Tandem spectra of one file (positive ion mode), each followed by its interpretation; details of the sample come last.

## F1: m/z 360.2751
Mz 59.0145 Int 27
Mz 67.0550 Int 84 [C5H7+]
Mz 69.0706 Int 66 [C5H9+]
Mz 74.0608 Int 74 [C3H8NO+]
Mz 81.0705 Int 166 [C6H9+]
Mz 82.9360 Int 32
Mz 90.0558 Int 1000 [C3H8NO2+]
Mz 93.0703 Int 38
Mz 95.0862 Int 83 [C7H11+]
Mz 97.1016 Int 35
Mz 105.0705 Int 41 [C8H9+]
Mz 107.0865 Int 53 [C8H11+]
Mz 109.0661 Int 42 [C7H9O+]
Mz 120.0660 Int 64 [C4H10NO3+]
Mz 123.1174 Int 40
Mz 141.8188 Int 40
Mz 173.1194 Int 36
Mz 175.1485 Int 38
Mz 212.2448 Int 34
Mz 245.9110 Int 39
Mz 245.9415 Int 40
Mz 287.8343 Int 37
Mz 298.2368 Int 49
Mz 299.1198 Int 42
Mz 315.1122 Int 44
Mz 324.2550 Int 312 [C19H34NO3+ loss of 2 H2O]
Mz 325.2569 Int 176
Mz 342.2274 Int 81
Mz 342.2643 Int 188
Mz 343.1917 Int 48
Mz 343.2304 Int 59
Mz 343.2671 Int 56
Identity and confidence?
Ion C19H38NO5+, likely [M+H]+ of C19H37NO5; structure open. Estimated probability 0.91. tR 17.1 min.

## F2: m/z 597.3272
Mz 88.0490 Int 7
Mz 107.0502 Int 13
Mz 112.0377 Int 58 [C3H7NNaO2+]
Mz 157.0664 Int 10
Mz 158.1984 Int 7
Mz 182.0799 Int 28 [C7H13NNaO3+]
Mz 235.1068 Int 13
Mz 237.0851 Int 14
Mz 253.1165 Int 201
Mz 254.1192 Int 15
Mz 296.1273 Int 37 [C16H19NNaO3+]
Mz 314.1391 Int 32
Mz 320.1979 Int 24 [C17H26N3O3+]
Mz 339.1687 Int 16 [C15H23N4O5+]
Mz 349.6941 Int 7
Mz 350.1719 Int 16
Mz 366.2016 Int 102 [C16H29N3NaO5+]
Mz 367.1646 Int 81 [C19H24N2NaO4+]
Mz 367.2014 Int 16 [C20H28N2NaO3+]
Mz 368.1700 Int 31
Mz 378.8253 Int 7
Mz 385.1750 Int 327
Mz 386.1783 Int 73
Mz 452.2562 Int 49 [C26H34N3O4+ loss of C4H12NNaO3]
Mz 453.2560 Int 11
Mz 465.2708 Int 28 [C21H38N4NaO6+ loss of C9H8O]
Mz 480.2467 Int 75
Mz 481.2530 Int 26
Mz 492.1908 Int 12
Mz 498.2587 Int 256 [C25H37N3NaO6+ loss of C5H9NO]
Mz 499.2635 Int 78
Mz 579.3181 Int 29 [C30H44N4NaO6+ loss of H2O]
Mz 597.3282 Int 1000 [C30H46N4NaO7+ (precursor)]
Annotation?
Ion C30H46N4NaO7+, likely [M+Na]+ of C30H46N4O7; structure open. Estimated probability 0.98. tR 17.3 min.

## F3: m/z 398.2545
Mz 60.0454 Int 320 [C2H6NO+]
Mz 67.0550 Int 276 [C5H7+]
Mz 70.0659 Int 187 [C4H8N+]
Mz 79.0549 Int 105 [C6H7+]
Mz 81.0707 Int 316 [C6H9+]
Mz 82.0659 Int 188 [C5H8N+]
Mz 91.0548 Int 240 [C7H7+]
Mz 93.0706 Int 336 [C7H9+]
Mz 95.0862 Int 194 [C7H11+]
Mz 100.0763 Int 187 [C5H10NO+]
Mz 105.0705 Int 242 [C8H9+]
Mz 106.0504 Int 490 [C3H8NO3+]
Mz 107.0863 Int 100 [C8H11+]
Mz 119.0861 Int 105 [C9H11+]
Mz 121.0657 Int 320 [C8H9O+]
Mz 131.0861 Int 320 [C10H11+]
Mz 133.1015 Int 178 [C10H13+]
Mz 143.0859 Int 256 [C11H11+]
Mz 145.1013 Int 106 [C11H13+]
Mz 155.0856 Int 293 [C12H11+]
Mz 157.1012 Int 176 [C12H13+]
Mz 169.1014 Int 161 [C13H13+]
Mz 181.1014 Int 320 [C14H13+]
Mz 194.1092 Int 171 [C15H14+•]
Mz 207.1173 Int 103 [C16H15+ loss of C5H21NO6]
Mz 209.0965 Int 190 [C15H13O+ loss of C6H23NO5]
Mz 209.1331 Int 967 [C16H17+ loss of C5H19NO6]
Mz 223.1488 Int 574
Mz 233.1330 Int 163
Mz 247.2064 Int 388 [C17H27O+ loss of C4H9NO5]
Mz 251.1439 Int 1000 [C18H19O+ loss of C3H17NO5]
Mz 268.1705 Int 800 [C18H22NO+ loss of C3H14O5]
Mz 275.2018 Int 338 [C18H27O2+ loss of C3H9NO4]
Mz 362.2340 Int 245 [C21H32NO4+ loss of 2 H2O]
Mz 380.2422 Int 480
Mz 382.2383 Int 278
Best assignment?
Best ion formula, uncertain: C21H36NO6+. Estimated probability 0.79. tR 17.2 min.

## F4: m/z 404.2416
Mz 69.0705 Int 15
Mz 74.0608 Int 105 [C3H8NO+]
Mz 95.0865 Int 17
Mz 102.0558 Int 88 [C4H8NO2+]
Mz 104.9240 Int 11
Mz 112.0372 Int 13
Mz 120.0663 Int 123 [C4H10NO3+]
Mz 219.1833 Int 11
Mz 251.0710 Int 13
Mz 297.1832 Int 20
Mz 315.1949 Int 100 [C18H28NaO3+ loss of C3H7NO2]
Mz 316.1966 Int 14
Mz 368.2802 Int 87
Mz 386.2318 Int 535 [C21H33NNaO4+ loss of H2O]
Mz 386.2840 Int 31
Mz 387.2324 Int 152
Mz 404.2420 Int 1000 [C21H35NNaO5+ (precursor)]
Annotation?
Ion C21H35NNaO5+, likely [M+Na]+ of C21H35NO5; structure open. Estimated probability 0.99. tR 17.2 min.

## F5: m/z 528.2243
Mz 107.0498 Int 318 [C7H7O+]
Mz 108.0532 Int 25
Mz 179.0858 Int 27
Mz 197.0967 Int 117 [C14H13O+]
Mz 207.0811 Int 48 [C15H11O+]
Mz 225.0917 Int 34
Mz 243.1024 Int 291 [C15H15O3+]
Mz 244.1057 Int 43
Mz 255.1024 Int 1000 [C16H15O3+]
Mz 256.1057 Int 183
Mz 349.1447 Int 172 [C22H21O4+ loss of C6H13NO5]
Mz 350.1483 Int 43
What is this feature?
Ion C28H34NO9+, likely [M+NH4]+ of C28H30O9; structure open. Estimated probability 0.99. tR 17.2 min.

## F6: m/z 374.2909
Mz 67.0551 Int 24
Mz 69.0707 Int 44 [C5H9+]
Mz 70.0655 Int 24
Mz 71.0500 Int 55 [C4H7O+]
Mz 79.0550 Int 50 [C6H7+]
Mz 81.0705 Int 61 [C6H9+]
Mz 90.0555 Int 57
Mz 91.0543 Int 28
Mz 93.0706 Int 59 [C7H9+]
Mz 95.0862 Int 122 [C7H11+]
Mz 97.0658 Int 30
Mz 99.0811 Int 110 [C6H11O+]
Mz 107.0500 Int 27
Mz 107.0860 Int 65 [C8H11+]
Mz 111.0806 Int 112 [C7H11O+]
Mz 119.0859 Int 62 [C9H11+]
Mz 121.1018 Int 34
Mz 123.0807 Int 31
Mz 125.0967 Int 43 [C8H13O+]
Mz 129.0918 Int 39
Mz 131.0857 Int 25
Mz 148.0610 Int 32
Mz 163.1127 Int 28
Mz 166.8579 Int 24
Mz 177.1280 Int 38
Mz 203.9191 Int 26
Mz 275.2024 Int 186 [C18H27O2+ loss of C2H13NO3]
Mz 276.2033 Int 59
Mz 293.2123 Int 553 [C18H29O3+ loss of C2H11NO2]
Mz 294.2160 Int 103
Mz 311.2224 Int 1000 [C18H31O4+ loss of C2H9NO]
Mz 312.2253 Int 251
Mz 329.2328 Int 43
Mz 334.2133 Int 26
Mz 356.2456 Int 30
Mz 374.2906 Int 232 [C20H40NO5+ (precursor)]
Best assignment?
The ion is C20H40NO5+. Estimated probability 0.94. tR 17.1 min.

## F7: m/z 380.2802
Mz 56.0504 Int 120 [C3H6N+]
Mz 60.0452 Int 96 [C2H6NO+]
Mz 67.0550 Int 90 [C5H7+]
Mz 74.0609 Int 480 [C3H8NO+]
Mz 79.0549 Int 104 [C6H7+]
Mz 81.0707 Int 125 [C6H9+]
Mz 91.0549 Int 38
Mz 93.0706 Int 157 [C7H9+]
Mz 95.0863 Int 128 [C7H11+]
Mz 97.0656 Int 23
Mz 102.0557 Int 448 [C4H8NO2+]
Mz 105.0704 Int 64 [C8H9+]
Mz 106.0505 Int 158 [C3H8NO3+]
Mz 107.0861 Int 107 [C8H11+]
Mz 109.1019 Int 27
Mz 119.0858 Int 67 [C9H11+]
Mz 120.0661 Int 1000 [C4H10NO3+]
Mz 121.0700 Int 63
Mz 121.1017 Int 93 [C9H13+]
Mz 131.0859 Int 28
Mz 133.1021 Int 27
Mz 135.1172 Int 22
Mz 145.1007 Int 21
Mz 147.1170 Int 23
Mz 149.1330 Int 39
Mz 159.1174 Int 36
Mz 243.2111 Int 23
Mz 261.2236 Int 124 [C18H29O+ loss of C4H9NO3]
Mz 262.2255 Int 37
Mz 275.2009 Int 66
Mz 362.2324 Int 76
Mz 362.2725 Int 113
Mz 363.2329 Int 20
Mz 380.2846 Int 389 [C22H38NO4+ (precursor)]
What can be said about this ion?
Ion C22H38NO4+, likely [M+H]+ of C22H37NO4; structure open. Estimated probability 0.93. tR 17.1 min.

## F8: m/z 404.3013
Mz 55.0550 Int 23 [C4H7+]
Mz 56.0504 Int 118 [C3H6N+]
Mz 69.0706 Int 61 [C5H9+]
Mz 74.0609 Int 476 [C3H8NO+]
Mz 81.0705 Int 78 [C6H9+]
Mz 83.0863 Int 60 [C6H11+]
Mz 93.0705 Int 22 [C7H9+]
Mz 95.0864 Int 107 [C7H11+]
Mz 102.0556 Int 387 [C4H8NO2+]
Mz 109.1018 Int 26 [C8H13+]
Mz 120.0661 Int 1000 [C4H10NO3+]
Mz 249.2208 Int 20
Mz 342.2651 Int 22
Mz 368.2807 Int 418 [C21H38NO4+ loss of 2 H2O]
Mz 369.2831 Int 105
Mz 386.2384 Int 130
Mz 386.2864 Int 143
Mz 387.2357 Int 24
Mz 387.2929 Int 29
Best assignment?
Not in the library, but it fragments like 3-hydroxytetradecanoyl homoserine (CCCCCCCCCCCC(O)CC(=O)NC(CCO)C(=O)O) offset by +58.0419 = +C3H6O. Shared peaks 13, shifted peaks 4. So [M+H]+ of C21H41NO6. The formula is firmer than the structure. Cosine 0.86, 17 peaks. tR 17.2 min.

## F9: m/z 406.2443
Mz 51.0421 Int 49
Mz 55.0551 Int 108 [C4H7+]
Mz 59.0496 Int 54 [C3H7O+]
Mz 67.0551 Int 238 [C5H7+]
Mz 80.9484 Int 82
Mz 81.0704 Int 87 [C6H9+]
Mz 83.0861 Int 232 [C6H11+]
Mz 97.1018 Int 438 [C7H13+]
Mz 107.0489 Int 67 [C7H7O+]
Mz 107.0862 Int 112 [C8H11+]
Mz 107.9922 Int 55
Mz 109.1014 Int 425 [C8H13+]
Mz 109.1081 Int 58
Mz 125.0965 Int 708 [C8H13O+]
Mz 143.1065 Int 85 [C8H15O2+]
Mz 155.1068 Int 249 [C9H15O2+]
Mz 171.1026 Int 84 [C9H15O3+]
Mz 173.1182 Int 731 [C9H17O3+]
Mz 189.1127 Int 1000 [C9H17O4+]
Mz 236.7360 Int 69
Mz 239.9489 Int 55
Mz 317.2101 Int 115
Mz 325.2018 Int 75 [C18H29O5+ loss of CH7NO3]
Mz 329.1813 Int 69
Mz 335.2199 Int 340
Mz 371.2071 Int 345
Mz 388.2451 Int 92
Mz 389.2171 Int 80
What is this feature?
Ion C19H36NO8+, likely [M+NH4]+ of C19H32O8; structure open. Estimated probability 0.94. tR 17.4 min.
Possible structures for C19H32O8 [M+NH4]+ (probability): 20% 9-(8-carboxyoctanoyloxymethoxy)-9-oxononanoic acid, O=C(O)CCCCCCCC(=O)OCOC(=O)CCCCCCCC(=O)O | 3% O=C(O)CCCCCCCC(=O)OC(CCCCCCCC(=O)O)C(=O)O (in silico) | 77% none of these

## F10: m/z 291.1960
Mz 57.0345 Int 114
Mz 67.0550 Int 91
Mz 79.0551 Int 115 [C6H7+]
Mz 81.0708 Int 169 [C6H9+]
Mz 91.0548 Int 106 [C7H7+]
Mz 93.0707 Int 144 [C7H9+ loss of C11H18O3]
Mz 95.0863 Int 110 [C7H11+ loss of C11H16O3]
Mz 98.9848 Int 77
Mz 105.0706 Int 160 [C8H9+ loss of C10H18O3]
Mz 107.0499 Int 92 [C7H7O+ loss of C11H20O2]
Mz 107.0861 Int 140 [C8H11+ loss of C10H16O3]
Mz 109.0656 Int 101 [C7H9O+ loss of C11H18O2]
Mz 117.0702 Int 73 [C9H9+ loss of C9H18O3]
Mz 119.0863 Int 165 [C9H11+ loss of C9H16O3]
Mz 121.0653 Int 81 [C8H9O+ loss of C10H18O2]
Mz 121.1018 Int 85 [C9H13+ loss of C9H14O3]
Mz 123.0810 Int 106 [C8H11O+ loss of C10H16O2]
Mz 131.0863 Int 125 [C10H11+ loss of C8H16O3]
Mz 133.1016 Int 160 [C10H13+ loss of C8H14O3]
Mz 135.0809 Int 96 [C9H11O+ loss of C9H16O2]
Mz 145.1016 Int 98 [C11H13+ loss of C7H14O3]
Mz 147.0807 Int 69 [C10H11O+ loss of C8H16O2]
Mz 149.0968 Int 105 [C10H13O+ loss of C8H14O2]
Mz 161.0967 Int 138 [C11H13O+ loss of C7H14O2]
Mz 163.1120 Int 65 [C11H15O+ loss of C7H12O2]
Mz 173.1331 Int 120 [C13H17+ loss of C5H10O3]
Mz 183.1173 Int 84
Mz 193.1226 Int 61
Mz 201.1283 Int 67 [C14H17O+ loss of C4H10O2]
Mz 219.1377 Int 80
Mz 245.1918 Int 80 [C17H25O+ loss of CH2O2]
Mz 255.1755 Int 108 [C18H23O+ loss of 2 H2O]
Mz 263.2012 Int 79
Mz 273.1856 Int 488 [C18H25O2+ loss of H2O]
Mz 274.1898 Int 130
Mz 291.1961 Int 1000 [C18H27O3+ (precursor)]
What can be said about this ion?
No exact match. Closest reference: 8-[3-oxo-2-[(E)-pent-2-enyl]cyclopenten-1-yl]octanoic acid, CCC=CCC1=C(CCCCCCCC(=O)O)CCC1=O ([M+H]+ 293.2111), shifted by -2.0157 (-H2). (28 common, 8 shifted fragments) That gives C18H26O3 ([M+H]+). Probably two fewer hydrogens (one more ring or double bond); the site is not known. Treat the relationship as a lead only. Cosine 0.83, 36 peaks. tR 17.3 min.

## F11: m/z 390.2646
Mz 57.0709 Int 54 [C4H9+]
Mz 71.0864 Int 125 [C5H11+]
Mz 149.0238 Int 782 [C8H5O3+]
Mz 167.0341 Int 117 [C8H7O4+]
Mz 372.2544 Int 351 [C23H34NO3+ loss of H2O]
Mz 373.2578 Int 103
Mz 390.2654 Int 1000 [C23H36NO4+ (precursor)]
What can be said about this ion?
The ion is C23H36NO4+. Estimated probability 1.00. tR 17.2 min.

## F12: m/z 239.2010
Mz 55.0552 Int 403 [C4H7+ loss of C11H20O2]
Mz 57.0709 Int 218 [C4H9+ loss of C11H18O2]
Mz 67.0552 Int 304 [C5H7+ loss of C10H20O2]
Mz 69.0707 Int 996 [C5H9+ loss of C10H18O2]
Mz 79.0550 Int 208 [C6H7+ loss of C9H20O2]
Mz 81.0340 Int 168 [C5H5O+ loss of C10H22O]
Mz 81.0707 Int 604 [C6H9+ loss of C9H18O2]
Mz 83.0863 Int 987 [C6H11+ loss of C9H16O2]
Mz 85.0653 Int 122 [C5H9O+ loss of C10H18O]
Mz 89.0605 Int 1000
Mz 93.0705 Int 223 [C7H9+ loss of C8H18O2]
Mz 95.0863 Int 616 [C7H11+ loss of C8H16O2]
Mz 97.0655 Int 125 [C6H9O+ loss of C9H18O]
Mz 97.1020 Int 664 [C7H13+ loss of C8H14O2]
Mz 105.0705 Int 216 [C8H9+ loss of C7H18O2]
Mz 107.0862 Int 225 [C8H11+ loss of C7H16O2]
Mz 109.0291 Int 165
Mz 109.1019 Int 469 [C8H13+ loss of C7H14O2]
Mz 111.1175 Int 230 [C8H15+ loss of C7H12O2]
Mz 119.0861 Int 183 [C9H11+ loss of C6H16O2]
Mz 121.1019 Int 224 [C9H13+ loss of C6H14O2]
Mz 123.0809 Int 134 [C8H11O+ loss of C7H16O]
Mz 123.1174 Int 237 [C9H15+ loss of C6H12O2]
Mz 125.0964 Int 133 [C8H13O+ loss of C7H14O]
Mz 133.0864 Int 370
Mz 133.1017 Int 283
Mz 139.1120 Int 129 [C9H15O+ loss of C6H12O]
Mz 147.1172 Int 289
Mz 151.1119 Int 202 [C10H15O+ loss of C5H12O]
Mz 161.1329 Int 132 [C12H17+ loss of C3H10O2]
Mz 165.1280 Int 169 [C11H17O+ loss of C4H10O]
Mz 179.1802 Int 125 [C13H23+ loss of C2H4O2]
Mz 198.1859 Int 233
Mz 203.1801 Int 389 [C15H23+ loss of 2 H2O]
Mz 221.1908 Int 364 [C15H25O+ loss of H2O]
Mz 239.2008 Int 588 [C15H27O2+ (precursor)]
What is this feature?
The ion is C15H27O2+. Estimated probability 1.00. tR 17.1 min.

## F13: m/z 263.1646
Mz 55.0552 Int 24 [C4H7+]
Mz 57.0707 Int 20 [C4H9+]
Mz 67.0549 Int 38 [C5H7+ loss of C11H16O3]
Mz 79.0551 Int 30 [C6H7+ loss of C10H16O3]
Mz 81.0341 Int 24 [C5H5O+ loss of C11H18O2]
Mz 81.0705 Int 87 [C6H9+ loss of C10H14O3]
Mz 83.0498 Int 46 [C5H7O+ loss of C11H16O2]
Mz 91.0548 Int 34 [C7H7+ loss of C9H16O3]
Mz 93.0704 Int 87 [C7H9+ loss of C9H14O3]
Mz 95.0861 Int 113 [C7H11+ loss of C9H12O3]
Mz 102.8572 Int 19
Mz 105.0107 Int 23
Mz 105.0704 Int 79 [C8H9+ loss of C8H14O3]
Mz 107.0860 Int 44 [C8H11+ loss of C8H12O3]
Mz 111.0444 Int 119 [C6H7O2+ loss of C10H16O]
Mz 119.0858 Int 125 [C9H11+ loss of C7H12O3]
Mz 121.1017 Int 97 [C9H13+ loss of C7H10O3]
Mz 123.0813 Int 26 [C8H11O+ loss of C8H12O2]
Mz 129.0704 Int 26 [C10H9+ loss of C6H14O3]
Mz 133.1018 Int 156 [C10H13+ loss of C6H10O3]
Mz 135.0810 Int 76 [C9H11O+ loss of C7H12O2]
Mz 135.1170 Int 29 [C10H15+ loss of C6H8O3]
Mz 143.0870 Int 29 [C11H11+ loss of C5H12O3]
Mz 147.0806 Int 113 [C10H11O+ loss of C6H12O2]
Mz 157.1014 Int 49 [C12H13+ loss of C4H10O3]
Mz 161.0966 Int 87 [C11H13O+ loss of C5H10O2]
Mz 163.1113 Int 22
Mz 185.1324 Int 29
Mz 189.0909 Int 81
Mz 203.1440 Int 46 [C14H19O+ loss of C2H4O2]
Mz 203.1626 Int 124
Mz 207.1022 Int 29 [C12H15O3+ loss of C4H8]
Mz 222.0737 Int 27
Mz 246.0777 Int 27
Mz 246.1237 Int 28
Mz 263.1646 Int 1000 [C16H23O3+ (precursor)]
What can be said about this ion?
The ion is C16H23O3+. Estimated probability 1.00. tR 17.3 min.
Possible structures (probability): 16% CC1CCCC=CC2CC(O)CC2C(O)C=CC(=O)O1 as [M+H-H2O]+ | 4% C=C1CCCC2(C)CC3(OC)OC(=O)C(C)=C3CC12 as [M+H]+ | 80% none of these

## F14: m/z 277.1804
Mz 55.0550 Int 59 [C4H7+]
Mz 67.0551 Int 239 [C5H7+]
Mz 69.0707 Int 129 [C5H9+]
Mz 79.0550 Int 304 [C6H7+ loss of C11H18O3]
Mz 81.0707 Int 553 [C6H9+ loss of C11H16O3]
Mz 83.0498 Int 73 [C5H7O+ loss of C12H18O2]
Mz 83.0862 Int 69 [C6H11+ loss of C11H14O3]
Mz 91.0550 Int 134 [C7H7+ loss of C10H18O3]
Mz 93.0707 Int 514 [C7H9+ loss of C10H16O3]
Mz 95.0863 Int 297 [C7H11+ loss of C10H14O3]
Mz 97.0654 Int 61 [C6H9O+ loss of C11H16O2]
Mz 105.0707 Int 131 [C8H9+ loss of C9H16O3]
Mz 107.0861 Int 382 [C8H11+ loss of C9H14O3]
Mz 109.0655 Int 129 [C7H9O+ loss of C10H16O2]
Mz 109.1017 Int 123 [C8H13+ loss of C9H12O3]
Mz 111.0448 Int 140 [C6H7O2+ loss of C11H18O]
Mz 119.0862 Int 123 [C9H11+ loss of C8H14O3]
Mz 121.1018 Int 371 [C9H13+ loss of C8H12O3]
Mz 125.0603 Int 54 [C7H9O2+ loss of C10H16O]
Mz 131.0860 Int 75 [C10H11+ loss of C7H14O3]
Mz 133.1015 Int 112 [C10H13+ loss of C7H12O3]
Mz 135.1174 Int 389 [C10H15+ loss of C7H10O3]
Mz 137.0602 Int 1000 [C8H9O2+ loss of C9H16O]
Mz 138.0637 Int 126
Mz 145.1015 Int 76 [C11H13+ loss of C6H12O3]
Mz 147.1170 Int 146 [C11H15+ loss of C6H10O3]
Mz 149.0964 Int 53 [C10H13O+ loss of C7H12O2]
Mz 149.1331 Int 183 [C11H17+ loss of C6H8O3]
Mz 163.1483 Int 53 [C12H19+ loss of C5H6O3]
Mz 175.1122 Int 62 [C12H15O+ loss of C5H10O2]
Mz 203.1803 Int 56 [C15H23+ loss of C2H2O3]
Mz 213.1641 Int 60 [C16H21+ loss of CH2O2 + H2O]
Mz 231.1759 Int 110 [C16H23O+ loss of CH2O2]
Mz 249.1856 Int 74 [C16H25O2+ loss of CO]
Mz 259.2063 Int 107
Mz 277.1815 Int 165 [C17H25O3+ (precursor)]
Best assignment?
The ion is C17H25O3+. Estimated probability 1.00. tR 17.2 min.
Possible structures for C17H24O3 [M+H]+ (probability): 31% shogaol, CCCCCC=CC(=O)CCc1ccc(O)c(OC)c1 | 69% none of these

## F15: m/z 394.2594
Mz 55.0549 Int 40 [C4H7+]
Mz 56.0503 Int 87 [C3H6N+]
Mz 67.0549 Int 87 [C5H7+]
Mz 68.0250 Int 33
Mz 74.0609 Int 600 [C3H8NO+]
Mz 79.0550 Int 159 [C6H7+]
Mz 81.0707 Int 258 [C6H9+]
Mz 81.0746 Int 33
Mz 82.0738 Int 34
Mz 91.0548 Int 77 [C7H7+]
Mz 93.0706 Int 89 [C7H9+]
Mz 95.0862 Int 67 [C7H11+]
Mz 102.0557 Int 294 [C4H8NO2+]
Mz 105.0705 Int 146 [C8H9+]
Mz 107.0497 Int 51 [C7H7O+]
Mz 107.0859 Int 80 [C8H11+]
Mz 109.0645 Int 73 [C7H9O+]
Mz 119.0861 Int 70 [C9H11+]
Mz 120.0660 Int 586 [C4H10NO3+]
Mz 131.0864 Int 65 [C10H11+]
Mz 137.0603 Int 42
Mz 137.0961 Int 36 [C9H13O+]
Mz 149.0963 Int 49 [C10H13O+]
Mz 159.1175 Int 38 [C12H15+]
Mz 201.8223 Int 42
Mz 208.1332 Int 53
Mz 226.1450 Int 45
Mz 275.2005 Int 287
Mz 334.1178 Int 48
Mz 376.2498 Int 433 [C22H34NO4+ loss of H2O]
Mz 377.2429 Int 37
Mz 394.2612 Int 1000 [C22H36NO5+ (precursor)]
What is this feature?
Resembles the [M+H]+ spectrum of FA 18:3 amide of threonine (m/z 380.2795); the precursor differs by +O -H2. (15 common, 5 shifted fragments) So [M+H]+ of C22H35NO5. The formula is firmer than the structure. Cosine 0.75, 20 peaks. tR 17.1 min.

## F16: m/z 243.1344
Mz 67.0551 Int 51 [C5H7+ loss of C6H12N2O4]
Mz 70.0661 Int 53 [C4H8N+ loss of C7H11NO4]
Mz 71.0498 Int 52 [C4H7O+ loss of C7H12N2O3]
Mz 81.0341 Int 176 [C5H5O+ loss of C6H14N2O3]
Mz 81.0705 Int 75 [C6H9+ loss of C5H10N2O4]
Mz 85.0655 Int 62 [C5H9O+ loss of C6H10N2O3]
Mz 91.0550 Int 663 [C7H7+ loss of C4H12N2O4]
Mz 92.0581 Int 52
Mz 95.0862 Int 74 [C7H11+ loss of C4H8N2O4]
Mz 100.0767 Int 53 [C5H10NO+ loss of C6H9NO3]
Mz 102.0919 Int 503 [C5H12NO+ loss of C6H7NO3]
Mz 107.9674 Int 60
Mz 112.0759 Int 50 [C6H10NO+ loss of C5H9NO3]
Mz 114.0915 Int 47 [C6H12NO+ loss of C5H7NO3]
Mz 116.0709 Int 47 [C5H10NO2+ loss of C6H9NO2]
Mz 123.1172 Int 150 [C9H15+ loss of C2H4N2O4]
Mz 125.0600 Int 44 [C7H9O2+ loss of C4H10N2O2]
Mz 126.0552 Int 53 [C6H8NO2+ loss of C5H11NO2]
Mz 135.0920 Int 56 [C8H11N2+ loss of C3H8O4]
Mz 150.0924 Int 70 [C9H12NO+ loss of C2H7NO3]
Mz 161.1077 Int 77 [C10H13N2+ loss of CH6O4]
Mz 165.1028 Int 79 [C9H13N2O+ loss of C2H6O3]
Mz 177.1020 Int 52
Mz 189.1024 Int 167 [C11H13N2O+ loss of 3 H2O]
Mz 197.0975 Int 65
Mz 207.1130 Int 210 [C11H15N2O2+ loss of 2 H2O]
Mz 211.0762 Int 60
Mz 225.0905 Int 87
Mz 225.1243 Int 207 [C11H17N2O3+ loss of H2O]
Mz 226.0873 Int 286
Mz 226.1083 Int 70 [C11H16NO4+ loss of NH3]
Mz 226.1447 Int 45
Mz 226.1809 Int 69
Mz 227.0900 Int 57
Mz 232.2070 Int 49
Mz 243.1351 Int 1000 [C11H19N2O4+ (precursor)]
What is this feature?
The ion is C11H19N2O4+. Estimated probability 0.98. tR 17.4 min.

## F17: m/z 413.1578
Mz 67.0549 Int 9
Mz 74.0608 Int 24
Mz 81.0706 Int 9
Mz 102.0557 Int 22
Mz 106.0506 Int 9
Mz 120.0664 Int 41
Mz 201.0528 Int 62 [C10H10NaO3+]
Mz 216.0763 Int 422 [C11H13NaO3+•]
Mz 217.0805 Int 67
Mz 395.2635 Int 30
Mz 396.2753 Int 26
Mz 413.1582 Int 1000 [C21H26NaO7+ (precursor)]
Which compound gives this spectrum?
Ion C21H26NaO7+, likely [M+Na]+ of C21H26O7; structure open. Estimated probability 0.97. tR 17.0 min.
Possible structures for C21H26O7 [M+Na]+ (probability): 7% C=CCc1cc(OC)c(OC(CO)C(O)c2ccc(O)c(OC)c2)c(OC)c1 (in silico) | 6% C=CCc1cc(OC)c(OC(C)C(O)c2cc(O)c(O)c(OC)c2)c(OC)c1 (in silico) | 87% none of these

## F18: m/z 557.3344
Mz 72.0815 Int 25
Mz 86.0972 Int 252 [C5H12N+]
Mz 128.0627 Int 31
Mz 129.0706 Int 88 [C10H9+]
Mz 157.0653 Int 1000 [C11H9O+]
Mz 157.1339 Int 74 [C8H17N2O+]
Mz 158.0686 Int 152
Mz 185.1293 Int 49 [C9H17N2O2+]
Mz 228.1389 Int 64 [C15H18NO+]
Mz 256.1341 Int 302 [C16H18NO2+]
Mz 257.1370 Int 66
Mz 302.2086 Int 46 [C14H28N3O4+]
Mz 327.1717 Int 203 [C19H23N2O3+]
Mz 328.1751 Int 52
Mz 412.2602 Int 45
Mz 440.2553 Int 109
Mz 441.2595 Int 51
Annotation?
Ion C30H45N4O6+, likely [M+H]+ of C30H44N4O6; structure open. Estimated probability 0.95. tR 17.3 min.
Possible structures for C30H44N4O6 [M+H]+ (probability): 30% Turnagainolide B, CCC(C)C1NC(=O)C(C)NC(=O)C(C(C)C)NC(=O)CC(C=Cc2ccccc2)OC(=O)C(C(C)C)NC1=O | 8% CCC(C)C(NC(=O)C(C)NC(=O)C(NC(=O)C=CC=Cc1ccccc1)C(C)C)C(=O)NC(C(=O)O)C(C)C (in silico) | 62% none of these

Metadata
Source: Cyrtopodium glutiniferum
Acquired on: Q Exactive Plus
Study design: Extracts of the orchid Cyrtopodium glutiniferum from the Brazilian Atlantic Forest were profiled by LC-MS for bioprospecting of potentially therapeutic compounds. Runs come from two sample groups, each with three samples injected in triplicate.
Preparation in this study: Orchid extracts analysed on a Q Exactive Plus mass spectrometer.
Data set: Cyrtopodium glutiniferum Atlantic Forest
